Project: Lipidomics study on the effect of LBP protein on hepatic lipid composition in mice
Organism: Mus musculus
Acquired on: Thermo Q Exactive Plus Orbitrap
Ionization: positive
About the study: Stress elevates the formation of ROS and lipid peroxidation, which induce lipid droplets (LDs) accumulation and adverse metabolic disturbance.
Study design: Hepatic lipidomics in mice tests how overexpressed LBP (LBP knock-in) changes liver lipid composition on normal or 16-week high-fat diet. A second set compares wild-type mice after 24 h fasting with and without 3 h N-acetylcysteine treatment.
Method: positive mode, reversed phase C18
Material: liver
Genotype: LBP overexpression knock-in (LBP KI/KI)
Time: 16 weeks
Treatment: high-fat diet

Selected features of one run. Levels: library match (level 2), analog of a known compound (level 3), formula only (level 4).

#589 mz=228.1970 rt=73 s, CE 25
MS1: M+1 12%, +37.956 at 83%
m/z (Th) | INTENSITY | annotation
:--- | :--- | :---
175.1489 | 999 | C13H19+
95.0864 | 772 | C7H11+
109.1021 | 576 | C8H13+
193.1597 | 499 | C13H21O+
83.0865 | 368 | C6H11+
97.1021 | 299 | C7H13+
81.0709 | 247 | C6H9+
228.1967 | 235 | C13H26NO2+ precursor
133.1019 | 208 | C10H13+
151.1488 | 175 | C11H19+
211.1702 | 166 | C13H23O2+
147.1178 | 165 | C11H15+
119.0865 | 159 | C9H11+
111.0813 | 132 | C7H11O+
Call: Composition C13H26NO2+; not identified further. Class: Fatty Acyls.

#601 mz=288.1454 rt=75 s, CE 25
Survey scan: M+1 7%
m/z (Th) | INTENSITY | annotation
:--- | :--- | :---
288.1454 | 999 | C13H22NO6+ precursor
85.0294 | 427 | C4H5O2+
229.0718 | 249 | C10H13O6+
127.0398 | 247 | C6H7O3+
109.0293 | 134 | C6H5O2+
106.0871 | 91 | C4H12NO2+
145.0498 | 34 | C6H9O4+
88.0766 | 28 | C4H10NO+
203.9327 | 27 | 
144.1025 | 25 | C7H14NO2+
201.9355 | 14 | 
270.0685 | 11 | 
235.2074 | 9 | 
151.9511 | 9 | 
Call: Composition C13H22NO6+; not identified further. Class: Fatty Acyls.

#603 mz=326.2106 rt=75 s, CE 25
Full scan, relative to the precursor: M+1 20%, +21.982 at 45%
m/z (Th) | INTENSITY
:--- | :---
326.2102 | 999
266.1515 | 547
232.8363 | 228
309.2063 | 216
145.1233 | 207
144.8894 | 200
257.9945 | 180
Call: Unknown.

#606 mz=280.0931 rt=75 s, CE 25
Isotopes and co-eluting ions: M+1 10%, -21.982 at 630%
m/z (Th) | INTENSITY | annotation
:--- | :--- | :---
221.0195 | 999 | C5H11NaO6P+ from *CCOP(=O)([O-])OCC(O)CO
280.0940 | 697 | C8H20NNaO6P+ precursor
104.1079 | 475 | C5H14NO+ choline
86.0974 | 80 | C5H12N+
150.0277 | 26 | 
229.7893 | 24 | 
149.0240 | 23 | 
95.0862 | 21 | 
Call: Glycero-3-phosphocholine, C[N+](C)(C)CCOP(=O)([O-])OCC(O)CO; C8H20NO6P, [M+Na]+. No standard was run. Class: Glycerophospholipids.
Candidates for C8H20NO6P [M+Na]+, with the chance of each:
- Glycero-3-phosphocholine, C[N+](C)(C)CCOP(=O)([O-])OCC(O)CO: 0.97
- other: 0.03

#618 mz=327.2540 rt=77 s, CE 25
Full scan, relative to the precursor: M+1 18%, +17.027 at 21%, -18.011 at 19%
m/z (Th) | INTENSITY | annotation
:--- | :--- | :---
327.2550 | 999 | C19H35O4+ precursor
95.0864 | 322 | C7H11+
112.8966 | 263 | 
271.2261 | 245 | 
109.1020 | 244 | C8H13+
81.0710 | 225 | C6H9+
97.1018 | 205 | C7H13+
123.1175 | 199 | C9H15+
217.1962 | 183 | C16H25+
295.2271 | 180 | 
83.0863 | 169 | C6H11+
235.2069 | 161 | C16H27O+
111.1177 | 140 | C8H15+
277.2174 | 132 | C18H29O2+
Call: Composition C19H35O4+; not identified further.

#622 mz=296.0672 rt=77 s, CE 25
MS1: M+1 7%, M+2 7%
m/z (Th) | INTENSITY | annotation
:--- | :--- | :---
104.1079 | 999 | C5H14NO+ choline
296.0673 | 624 | C8H20KNO6P+ precursor
236.9936 | 550 | C5H11KO6P+ from *CCOP(=O)([O-])OCC(O)CO
86.0974 | 109 | C5H12N+
Call: Glycero-3-phosphocholine, C[N+](C)(C)CCOP(=O)([O-])OCC(O)CO; C8H20NO6P, [M+K]+. No standard was run. Class: Glycerophospholipids.
Candidates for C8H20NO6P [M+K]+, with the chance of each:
- Glycero-3-phosphocholine, C[N+](C)(C)CCOP(=O)([O-])OCC(O)CO: 0.95
- other: 0.05

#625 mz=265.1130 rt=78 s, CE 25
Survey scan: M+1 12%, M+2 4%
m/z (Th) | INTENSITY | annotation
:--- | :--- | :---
122.0721 | 999 | C6H8N3+
144.0485 | 278 | C6H10NOS+
112.8966 | 64 | 
265.1129 | 29 | C12H17N4OS+ precursor
81.0459 | 22 | 
Call: Composition C12H17N4OS+; not identified further. Class: Diazines.

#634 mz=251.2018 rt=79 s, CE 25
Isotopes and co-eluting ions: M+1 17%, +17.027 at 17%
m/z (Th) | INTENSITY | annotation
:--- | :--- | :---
251.2019 | 999 | C16H27O2+ precursor
233.1914 | 301 | C16H25O+
215.1808 | 264 | C16H23+
121.1019 | 250 | C9H13+
95.0863 | 236 | C7H11+
81.0709 | 220 | C6H9+
114.8942 | 211 | 
109.1022 | 178 | C8H13+
159.1180 | 155 | 
107.0865 | 148 | C8H11+
135.0812 | 147 | C9H11O+
149.0966 | 141 | C10H13O+
113.0971 | 136 | C7H13O+
135.1177 | 136 | C10H15+
Call: Composition C16H27O2+; not identified further.

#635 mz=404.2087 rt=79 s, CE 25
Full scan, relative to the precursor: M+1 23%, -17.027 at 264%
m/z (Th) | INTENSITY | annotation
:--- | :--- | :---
105.0708 | 999 | C8H9+
121.0655 | 517 | C8H9O+
369.2684 | 156 | 
229.7534 | 151 | 
147.0662 | 121 | C6H11O4+
129.0554 | 102 | C6H9O3+
191.8980 | 94 | 
244.1581 | 93 | 
212.8442 | 93 | 
401.3109 | 76 | 
134.1454 | 73 | 
Call: Ion C22H30NO6+, likely [M+NH4]+ of C22H26O6; structure open.
Candidates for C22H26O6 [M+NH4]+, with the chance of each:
- Cc1ccc(C2OC3COC(c4ccc(C)cc4)OC3C(C(O)CO)O2)cc1: 0.47
- Cc1ccc(C2OCC(C(O)C(O)C3COC(c4ccc(C)cc4)O3)O2)cc1: 0.09
- Cc1ccccc1C1OC2COC(c3ccccc3C)OC2C(C(O)CO)O1: 0.04
- Cc1ccc(C2OCC(C3OC(c4ccc(C)cc4)OC3C(O)CO)O2)cc1: 0.03
- other: 0.37

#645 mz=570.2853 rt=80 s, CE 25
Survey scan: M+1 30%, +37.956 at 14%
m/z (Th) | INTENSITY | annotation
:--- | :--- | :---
385.2752 | 999 | 
156.0431 | 119 | 
119.0860 | 71 | C9H11+
93.0707 | 61 | C7H9+
89.0605 | 60 | 
133.0863 | 60 | 
107.0864 | 55 | C8H11+
79.0552 | 54 | 
81.0708 | 54 | 
131.0864 | 50 | C10H11+
95.0864 | 48 | C7H11+
91.0551 | 46 | C7H7+
105.0706 | 44 | C8H9+
121.1017 | 42 | C9H13+
Call: [M+H]+ of C28H44NO9P. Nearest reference: LPS 22:6; the fit is partial.

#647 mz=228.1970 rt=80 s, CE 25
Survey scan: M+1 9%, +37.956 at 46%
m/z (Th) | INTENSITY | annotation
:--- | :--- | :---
175.1490 | 999 | C13H19+
95.0866 | 736 | C7H11+
109.1022 | 583 | C8H13+
193.1598 | 505 | C13H21O+
83.0866 | 354 | C6H11+
81.0708 | 284 | C6H9+
97.1021 | 273 | C7H13+
133.1019 | 242 | C10H13+
228.1968 | 226 | C13H26NO2+ precursor
151.1490 | 214 | C11H19+
119.0864 | 175 | C9H11+
211.1704 | 143 | C13H23O2+
147.1180 | 134 | C11H15+
137.0973 | 115 | 
Call: Composition C13H26NO2+; not identified further. Class: Fatty Acyls.

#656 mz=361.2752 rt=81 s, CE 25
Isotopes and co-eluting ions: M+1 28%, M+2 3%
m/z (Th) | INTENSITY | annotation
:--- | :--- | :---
361.2751 | 999 | C23H37O3+ precursor
119.0864 | 574 | C9H11+
81.0709 | 563 | C6H9+
91.0552 | 518 | C7H7+
95.0865 | 512 | C7H11+
93.0708 | 466 | C7H9+
129.0554 | 464 | C6H9O3+
203.1801 | 371 | 
79.0553 | 368 | C6H7+
133.1019 | 353 | C10H13+
105.0709 | 347 | C8H9+
121.1019 | 323 | C9H13+
131.0865 | 253 | C10H11+
107.0863 | 223 | C8H11+
Call: Composition C23H37O3+; not identified further.

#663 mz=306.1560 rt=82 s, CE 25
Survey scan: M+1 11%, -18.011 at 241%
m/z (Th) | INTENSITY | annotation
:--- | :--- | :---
306.1557 | 999 | C13H24NO7+ precursor
85.0294 | 230 | C4H5O2+
145.0502 | 203 | C6H9O4+
229.0720 | 96 | C10H13O6+
189.1358 | 32 | 
288.1975 | 32 | 
114.8941 | 28 | 
118.0871 | 22 | C5H12NO2+
144.8937 | 19 | 
259.9366 | 18 | 
Call: Composition C13H24NO7+; not identified further.

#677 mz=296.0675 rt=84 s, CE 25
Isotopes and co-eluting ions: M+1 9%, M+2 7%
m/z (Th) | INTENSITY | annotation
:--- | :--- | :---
104.1079 | 999 | C5H14NO+ choline
296.0672 | 637 | C8H20KNO6P+ precursor
236.9936 | 544 | C5H11KO6P+ from *CCOP(=O)([O-])OCC(O)CO
86.0974 | 130 | C5H12N+
279.2337 | 45 | 
278.2216 | 24 | 
Call: Glycero-3-phosphocholine, C[N+](C)(C)CCOP(=O)([O-])OCC(O)CO; C8H20NO6P, [M+K]+. No standard was run. Class: Glycerophospholipids.
Candidates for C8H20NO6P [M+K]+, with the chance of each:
- Glycero-3-phosphocholine, C[N+](C)(C)CCOP(=O)([O-])OCC(O)CO: 0.95
- other: 0.05

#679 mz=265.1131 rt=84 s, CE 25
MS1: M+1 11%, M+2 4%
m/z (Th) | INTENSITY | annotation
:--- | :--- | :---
122.0721 | 999 | C6H8N3+
144.0485 | 282 | C6H10NOS+
112.8966 | 40 | 
265.1129 | 34 | C12H17N4OS+ precursor
81.0457 | 23 | 
Call: Composition C12H17N4OS+; not identified further. Class: Diazines.

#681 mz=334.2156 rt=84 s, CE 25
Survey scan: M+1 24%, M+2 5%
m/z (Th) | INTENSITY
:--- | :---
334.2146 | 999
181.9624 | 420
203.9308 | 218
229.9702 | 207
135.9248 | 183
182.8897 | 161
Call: Unassigned.

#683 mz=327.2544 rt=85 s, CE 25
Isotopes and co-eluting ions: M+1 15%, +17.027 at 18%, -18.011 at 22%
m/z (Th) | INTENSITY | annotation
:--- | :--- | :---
327.2541 | 999 | C19H35O4+ precursor
95.0864 | 402 | C7H11+
112.8967 | 349 | 
109.1019 | 311 | C8H13+
271.2274 | 300 | 
81.0706 | 297 | C6H9+
217.1965 | 243 | C16H25+
97.1022 | 232 | C7H13+
235.2070 | 200 | C16H27O+
83.0863 | 189 | C6H11+
295.2282 | 175 | C18H31O3+
121.1021 | 169 | C9H13+
207.2110 | 157 | 
127.1127 | 151 | C8H15O+
Call: Composition C19H35O4+; not identified further.

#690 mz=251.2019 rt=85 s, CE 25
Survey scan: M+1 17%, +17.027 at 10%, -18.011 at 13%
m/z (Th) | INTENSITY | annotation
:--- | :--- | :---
251.2020 | 999 | C16H27O2+ precursor
233.1914 | 353 | C16H25O+
95.0863 | 319 | C7H11+
215.1816 | 319 | C16H23+
121.1023 | 280 | C9H13+
81.0710 | 252 | C6H9+
133.1022 | 208 | C10H13+
135.1177 | 205 | C10H15+
114.8944 | 204 | 
109.1021 | 203 | C8H13+
93.0708 | 178 | C7H9+
107.0865 | 178 | C8H11+
119.0868 | 173 | C9H11+
113.0974 | 171 | C7H13O+
Call: Composition C16H27O2+; not identified further.

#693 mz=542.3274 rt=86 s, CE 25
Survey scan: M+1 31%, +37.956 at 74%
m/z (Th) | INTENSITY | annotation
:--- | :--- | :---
184.0742 | 999 | C5H15NO4P+
104.1080 | 78 | C5H14NO+
542.3283 | 59 | C28H49NO7P+ precursor
86.0973 | 36 | 
524.3152 | 25 | 
Call: [M+H]+ of LPC 20:5, C28H48NO7P (rule-based lipid annotation).

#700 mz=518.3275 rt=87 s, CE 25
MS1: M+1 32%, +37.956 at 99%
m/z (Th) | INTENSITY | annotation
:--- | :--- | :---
184.0742 | 999 | C5H15NO4P+
104.1078 | 131 | C5H14NO+
518.3268 | 96 | C26H49NO7P+ precursor
483.3698 | 45 | 
313.2746 | 40 | 
500.3166 | 35 | 
86.0974 | 33 | 
227.1281 | 32 | 
245.1391 | 25 | 
Call: Fragments are those of a lysophosphatidylcholine. Mass fits LPC 18:3, C26H48NO7P, as [M+H]+. The chain is known only by its carbons and double bonds.

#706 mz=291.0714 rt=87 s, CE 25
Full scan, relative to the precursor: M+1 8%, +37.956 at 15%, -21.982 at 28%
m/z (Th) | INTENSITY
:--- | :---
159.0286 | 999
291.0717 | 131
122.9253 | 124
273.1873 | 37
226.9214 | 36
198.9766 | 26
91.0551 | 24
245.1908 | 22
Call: Not annotated.

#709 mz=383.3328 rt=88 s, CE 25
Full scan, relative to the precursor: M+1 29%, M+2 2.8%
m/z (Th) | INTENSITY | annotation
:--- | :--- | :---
383.3323 | 999 | C27H43O+ precursor
81.0709 | 32 | C6H9+
88.1129 | 12 | 
365.3230 | 12 | C27H41+
247.2440 | 10 | C18H31+
157.1020 | 9 | C12H13+
95.0866 | 7 | C7H11+
109.1020 | 6 | C8H13+
Call: Composition C27H43O+; not identified further.
Candidates, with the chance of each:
- 3,5-cholestadien-7-one, CC(C)CCCC(C)C1CCC2C3C(=O)C=C4C=CCCC4(C)C3CCC12C as [M+H]+: 0.33
- CC(C)CCCC(C)C1CCC2C3C(C=O)=C4C=CCCC4(C)C3CCC12C as [M+H]+: 0.07
- CC(C)CCCC(C)C1CCC2C3C=CC4=CC(O)C=CC4(C)C3CCC12C as [M+H]+: 0.05
- 7-Oxocholesterol, CC(C)CCCC(C)C1CCC2C3C(=O)C=C4CC(O)CCC4(C)C3CCC12C as [M+H-H2O]+: 0.04
- other: 0.51

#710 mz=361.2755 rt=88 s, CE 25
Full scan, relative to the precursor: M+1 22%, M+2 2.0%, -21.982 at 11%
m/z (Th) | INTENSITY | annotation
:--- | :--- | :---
361.2744 | 999 | C23H37O3+ precursor
119.0864 | 580 | C9H11+
95.0865 | 564 | C7H11+
81.0709 | 563 | C6H9+
91.0552 | 486 | C7H7+
129.0555 | 457 | C6H9O3+
93.0709 | 447 | C7H9+
79.0553 | 392 | C6H7+
133.1022 | 390 | C10H13+
203.1805 | 386 | C15H23+
105.0706 | 371 | C8H9+
121.1018 | 334 | C9H13+
107.0864 | 297 | C8H11+
131.0861 | 290 | C10H11+
Call: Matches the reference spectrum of *OCC1CO1 with * = one 20:4 acyl chain: C23H36O3, ion [M+H]+.

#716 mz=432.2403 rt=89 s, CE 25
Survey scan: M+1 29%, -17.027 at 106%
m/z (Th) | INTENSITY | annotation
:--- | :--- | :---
105.0709 | 999 | C8H9+
119.0866 | 776 | C9H11+
121.0656 | 314 | C8H9O+
135.0809 | 314 | C9H11O+
133.0869 | 179 | 
89.0606 | 158 | 
177.1124 | 101 | 
Call: Tentative composition C24H34NO6+.

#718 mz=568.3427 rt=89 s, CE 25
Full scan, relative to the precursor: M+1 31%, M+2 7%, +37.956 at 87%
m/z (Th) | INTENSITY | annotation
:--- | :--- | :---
184.0741 | 999 | C5H15NO4P+
86.0974 | 33 | C5H12N+
568.3420 | 28 | C30H51NO7P+ precursor
Call: Lipid LPC 22:6 (C30H50NO7P, [M+H]+), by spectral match.

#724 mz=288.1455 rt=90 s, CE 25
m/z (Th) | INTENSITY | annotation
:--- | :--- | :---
288.1454 | 999 | C13H22NO6+ precursor
85.0294 | 410 | C4H5O2+
229.0718 | 235 | C10H13O6+
127.0395 | 234 | C6H7O3+
109.0293 | 132 | C6H5O2+
106.0869 | 72 | C4H12NO2+
145.0499 | 25 | C6H9O4+
88.0763 | 25 | C4H10NO+
229.9811 | 25 | 
144.1024 | 22 | C7H14NO2+
270.0659 | 21 | 
230.0206 | 18 | 
280.0172 | 16 | 
114.8941 | 14 | 
Call: Composition C13H22NO6+; not identified further.

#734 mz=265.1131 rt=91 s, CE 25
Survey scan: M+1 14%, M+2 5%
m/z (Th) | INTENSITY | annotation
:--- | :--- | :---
122.0720 | 999 | C6H8N3+
144.0485 | 270 | C6H10NOS+
265.1130 | 30 | C12H17N4OS+ precursor
81.0457 | 22 | 
Call: Composition C12H17N4OS+; not identified further. Class: Diazines.

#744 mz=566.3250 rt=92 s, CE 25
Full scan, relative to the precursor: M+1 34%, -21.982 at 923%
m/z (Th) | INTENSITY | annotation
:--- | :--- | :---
507.2506 | 999 | C25H41NaO7P+
146.9825 | 709 | C2H5NaO4P+
566.3244 | 405 | C28H50NNaO7P+ precursor
383.2569 | 306 | 
86.0974 | 212 | C5H12N+
184.0742 | 185 | 
361.2755 | 122 | 
104.1079 | 55 | C5H14NO+
Call: Ion C28H50NNaO7P+, likely [M+Na]+ of C28H50NO7P; structure open.

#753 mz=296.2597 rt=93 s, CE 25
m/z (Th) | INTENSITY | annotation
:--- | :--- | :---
104.1079 | 999 | C5H14NO+
279.2332 | 577 | C18H31O2+
236.9935 | 535 | 
261.2226 | 255 | C18H29O+
296.2600 | 188 | C18H34NO2+ precursor
95.0864 | 186 | C7H11+
141.1279 | 179 | C9H17O+
81.0709 | 162 | C6H9+
153.1281 | 128 | C10H17O+
121.1020 | 125 | C9H13+
109.1021 | 124 | C8H13+
135.1178 | 112 | C10H15+
86.0975 | 109 | C5H12N+
243.2115 | 109 | 
Call: Composition C18H34NO2+; not identified further.

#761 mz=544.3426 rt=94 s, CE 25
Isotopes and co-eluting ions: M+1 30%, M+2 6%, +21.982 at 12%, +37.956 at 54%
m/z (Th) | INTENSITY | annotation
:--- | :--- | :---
184.0742 | 999 | C5H15NO4P+
544.3417 | 39 | C28H51NO7P+ precursor
86.0974 | 29 | 
Call: Ion C28H51NO7P+, likely [M+H]+ of C28H50NO7P; structure open. Class: Glycerophospholipids.

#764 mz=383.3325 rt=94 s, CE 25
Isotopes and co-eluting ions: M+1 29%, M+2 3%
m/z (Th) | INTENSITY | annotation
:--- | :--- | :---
383.3323 | 999 | C27H43O+ precursor
81.0709 | 34 | C6H9+
88.1132 | 16 | 
271.1554 | 12 | 
365.3224 | 10 | C27H41+
157.1019 | 10 | C12H13+
247.2422 | 9 | 
121.0656 | 8 | C8H9O+
95.0863 | 8 | C7H11+
163.1483 | 7 | 
165.0923 | 6 | 
107.0500 | 6 | C7H7O+
89.0602 | 5 | 
Call: Composition C27H43O+; not identified further.
Candidates, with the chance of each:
- 3,5-cholestadien-7-one, CC(C)CCCC(C)C1CCC2C3C(=O)C=C4C=CCCC4(C)C3CCC12C as [M+H]+: 0.33
- CC(C)CCCC(C)C1CCC2C3C(C=O)=C4C=CCCC4(C)C3CCC12C as [M+H]+: 0.07
- CC(C)CCCC(C)C1CCC2C3C=CC4=CC(O)C=CC4(C)C3CCC12C as [M+H]+: 0.05
- 7-Oxocholesterol, CC(C)CCCC(C)C1CCC2C3C(=O)C=C4CC(O)CCC4(C)C3CCC12C as [M+H-H2O]+: 0.04
- other: 0.51

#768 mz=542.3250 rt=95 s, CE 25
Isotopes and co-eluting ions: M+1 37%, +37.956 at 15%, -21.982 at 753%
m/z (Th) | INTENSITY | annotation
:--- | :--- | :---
483.2503 | 999 | C23H41NaO7P+
146.9825 | 881 | C2H5NaO4P+
542.3242 | 580 | C26H50NNaO7P+ precursor
184.0741 | 392 | 
337.2747 | 375 | C19H38NaO3+
86.0974 | 212 | C5H12N+
104.1075 | 96 | C5H14NO+
359.2574 | 84 | C21H36NaO3+
Call: Ion C26H50NNaO7P+, likely [M+Na]+ of C26H50NO7P; structure open. Class: Glycerophospholipids.

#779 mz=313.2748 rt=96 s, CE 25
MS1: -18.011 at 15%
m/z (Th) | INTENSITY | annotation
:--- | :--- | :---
313.2752 | 999 | C19H37O3+ precursor
271.2283 | 304 | C16H31O3+
295.2280 | 240 | 
95.0863 | 233 | C7H11+
277.2169 | 189 | 
109.1021 | 178 | C8H13+
81.0707 | 173 | C6H9+
97.1021 | 158 | C7H13+
83.0864 | 129 | C6H11+
85.1020 | 113 | C6H13+
123.1178 | 106 | C9H15+
235.2060 | 83 | 
217.1954 | 73 | 
181.0111 | 71 | 
Call: Composition C19H37O3+; not identified further.
